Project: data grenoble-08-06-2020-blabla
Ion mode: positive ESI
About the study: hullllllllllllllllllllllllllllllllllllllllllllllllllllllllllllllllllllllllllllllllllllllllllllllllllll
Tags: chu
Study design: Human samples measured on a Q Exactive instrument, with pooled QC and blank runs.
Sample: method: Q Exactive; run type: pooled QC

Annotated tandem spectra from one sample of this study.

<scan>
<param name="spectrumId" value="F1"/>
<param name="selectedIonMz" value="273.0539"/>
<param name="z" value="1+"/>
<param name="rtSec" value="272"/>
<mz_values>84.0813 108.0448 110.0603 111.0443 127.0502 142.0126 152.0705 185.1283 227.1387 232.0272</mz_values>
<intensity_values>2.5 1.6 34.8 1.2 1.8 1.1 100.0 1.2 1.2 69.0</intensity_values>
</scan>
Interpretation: Ion formula C10H13N2O5S+; adduct and structure open.
Peak assignments: 110.0603 C6H8NO+; 152.0705 C8H10NO2+

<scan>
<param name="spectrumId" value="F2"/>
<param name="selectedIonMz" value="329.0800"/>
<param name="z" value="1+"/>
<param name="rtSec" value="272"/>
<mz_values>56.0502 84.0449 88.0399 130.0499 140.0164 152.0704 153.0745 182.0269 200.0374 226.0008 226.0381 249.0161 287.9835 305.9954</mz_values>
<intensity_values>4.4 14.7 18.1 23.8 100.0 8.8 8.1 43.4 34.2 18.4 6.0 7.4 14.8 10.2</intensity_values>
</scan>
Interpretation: Likely formula C13H16N2O6S ([M+H]+, ion C13H17N2O6S+).
Possible structures for C13H16N2O6S [M+H]+ (probability): CC(=O)Nc1ccc(O)c(S(=O)CC(NC(C)=O)C(=O)O)c1 (in silico) (0.14); none of these (0.86)
Peak assignments: 56.0502 C3H6N+; 84.0449 C4H6NO+; 88.0399 C3H6NO2+; 130.0499 C5H8NO3+; 140.0164 C6H6NOS+; 152.0704 C8H10NO2+; 153.0745 C9H13S+; 182.0269 C8H8NO2S+; 200.0374 C8H10NO3S+

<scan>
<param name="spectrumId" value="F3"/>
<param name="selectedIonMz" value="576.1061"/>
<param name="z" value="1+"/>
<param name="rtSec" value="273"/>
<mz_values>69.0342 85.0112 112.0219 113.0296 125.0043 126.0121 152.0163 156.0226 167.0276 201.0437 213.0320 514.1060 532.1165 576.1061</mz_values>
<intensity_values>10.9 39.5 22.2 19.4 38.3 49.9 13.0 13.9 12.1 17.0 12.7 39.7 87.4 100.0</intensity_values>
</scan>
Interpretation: Likely formula C20H25N5O11S2 ([M+H]+, ion C20H26N5O11S2+).
Peak assignments: 69.0342 C4H5O+; 85.0112 C4H5S+; 112.0219 C5H6NS+; 125.0043 C4H3N3S+•; 126.0121 C4H4N3S+; 152.0163 C7H6NOS+; 156.0226 C5H6N3OS+; 167.0276 C7H7N2OS+; 201.0437 C5H13O6S+; 514.1060 C19H24N5O8S2+ (CH2O3 lost); 532.1165 C19H26N5O9S2+ (CO2 lost); 576.1061 precursor
